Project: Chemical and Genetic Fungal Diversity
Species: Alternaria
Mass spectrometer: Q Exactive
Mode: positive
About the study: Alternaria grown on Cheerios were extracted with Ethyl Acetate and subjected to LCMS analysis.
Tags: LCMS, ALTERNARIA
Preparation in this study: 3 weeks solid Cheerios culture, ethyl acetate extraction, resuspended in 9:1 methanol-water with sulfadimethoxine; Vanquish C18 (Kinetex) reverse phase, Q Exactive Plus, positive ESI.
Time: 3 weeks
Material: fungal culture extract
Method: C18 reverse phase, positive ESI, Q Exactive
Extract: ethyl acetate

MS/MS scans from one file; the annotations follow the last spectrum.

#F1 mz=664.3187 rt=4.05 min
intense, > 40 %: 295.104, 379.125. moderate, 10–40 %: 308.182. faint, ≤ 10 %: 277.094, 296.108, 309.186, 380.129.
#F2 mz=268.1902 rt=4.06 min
intense, > 40 %: 95.085 [C7H11+], 109.101 [C8H13+], 151.148 [C11H19+], 179.143 [C12H19O+ loss of C3H7NO2], 268.190 [precursor]. moderate, 10–40 %: 69.033 [C4H5O+], 69.070 [C5H9+], 81.070 [C6H9+], 95.049 [C6H7O+], 107.085 [C8H11+], 109.065 [C7H9O+], 121.101, 123.080 [C8H11O+], 123.116, 124.075 [C7H10NO+], 135.116 [C10H15+], 137.096 [C9H13O+], 137.132 [C10H17+], 161.132 [C12H17+], 184.096 [C9H14NO3+ loss of C6H12], 241.154. faint, ≤ 10 %: 195.149.
#F3 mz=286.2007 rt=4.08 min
intense, > 40 %: 81.070 [C6H9+], 95.085 [C7H11+], 125.096 [C8H13O+], 137.132 [C10H17+], 165.127 [C11H17O+], 286.201 [precursor]. moderate, 10–40 %: 69.070 [C5H9+], 86.060 [C4H8NO+], 109.101 [C8H13+], 111.117 [C8H15+], 113.059 [C6H9O2+], 151.148 [C11H19+], 183.138 [C11H19O2+], 201.148 [C11H21O3+ loss of C4H7NO], 268.190 [C15H26NO3+ loss of H2O]. faint, ≤ 10 %: 90.055 [C3H8NO2+], 97.101 [C7H13+], 104.070 [C4H10NO2+], 107.085 [C8H11+], 121.101, 123.116, 147.116 [C11H15+].
#F4 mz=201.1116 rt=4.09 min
intense, > 40 %: 109.101 [C8H13+ loss of C2H4O4], 113.059 [C6H9O2+ loss of C4H8O2], 165.091 [C10H13O2+ loss of 2 H2O], 183.102 [C10H15O3+ loss of H2O]. moderate, 10–40 %: 79.054 [C6H7+], 81.070 [C6H9+], 93.070 [C7H9+], 95.085 [C7H11+], 119.085 [C9H11+ loss of CH6O4], 121.101, 123.080 [C8H11O+ loss of C2H6O3], 123.116, 137.096 [C9H13O+ loss of CH2O2 + H2O], 137.132, 147.080 [C10H11O+ loss of 3 H2O], 154.094, 157.049 [C7H9O4+ loss of C3H8], 158.052, 165.127, 182.089, 183.137, 201.112 [precursor].
#F5 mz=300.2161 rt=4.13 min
intense, > 40 %: 151.148 [C11H19+]. moderate, 10–40 %: 73.065 [C4H9O+], 86.060 [C4H8NO+], 95.085 [C7H11+], 104.070 [C4H10NO2+], 109.101 [C8H13+], 169.158 [C11H21O+], 215.164 [C12H23O3+ loss of C4H7NO], 300.216 [precursor]. faint, ≤ 10 %: 69.070 [C5H9+], 81.070 [C6H9+], 83.085, 87.044, 97.101 [C7H13+], 111.116 [C8H15+], 152.151, 197.153.
#F6 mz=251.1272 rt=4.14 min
intense, > 40 %: 95.049 [C6H7O+], 137.059 [C8H9O2+], 165.054 [C9H9O3+ loss of C5H10O], 183.065 [C9H11O4+ loss of C5H8], 201.075. moderate, 10–40 %: 67.054 [C5H7+], 109.064 [C7H9O+], 139.075 [C8H11O2+], 251.127 [precursor]. faint, ≤ 10 %: 83.012, 96.052, 111.080, 121.064 [C8H9O+], 123.044, 123.080 [C8H11O+], 149.071, 161.132, 166.058, 177.091 [C11H13O2+ loss of C3H6O2], 189.127, 202.079, 233.117 [C14H17O3+ loss of H2O].
#F7 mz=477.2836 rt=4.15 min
intense, > 40 %: 85.065 [C5H9O+], 113.059 [C6H9O2+], 281.153, 299.163 [C19H23O3+], 441.261 [C27H37O5+ loss of 2 H2O], 459.272 [C27H39O6+ loss of H2O], 477.285 [precursor]. moderate, 10–40 %: 67.054 [C5H7+], 83.049 [C5H7O+], 95.049 [C6H7O+], 95.085 [C7H11+], 107.085 [C8H11+], 123.080 [C8H11O+], 209.131 [C16H17+], 221.132 [C17H17+], 253.158 [C18H21O+], 263.143, 283.169 [C19H23O2+], 311.200 [C21H27O2+], 401.231 [C24H33O5+ loss of C3H8O2], 405.241 [C27H33O3+ loss of H8O4], 423.251 [C27H35O4+ loss of 3 H2O].
#F8 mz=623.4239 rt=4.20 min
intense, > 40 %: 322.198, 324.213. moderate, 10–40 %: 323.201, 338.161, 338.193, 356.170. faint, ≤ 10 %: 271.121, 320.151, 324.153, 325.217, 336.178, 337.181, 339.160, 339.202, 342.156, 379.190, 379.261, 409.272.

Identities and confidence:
F1 (664.3187): Not annotated.
F2 (268.1902): The ion is C15H26NO3+.
F3 (286.2007): The ion is C15H28NO4+.
F4 (201.1116): The ion is C10H17O4+.
F5 (300.2161): The ion is C16H30NO4+.
F6 (251.1272): Ion C14H19O4+, likely [M+H]+ of C14H18O4; structure open.
F7 (477.2836): The ion is C27H41O7+.
F8 (623.4239): No confident match or formula.
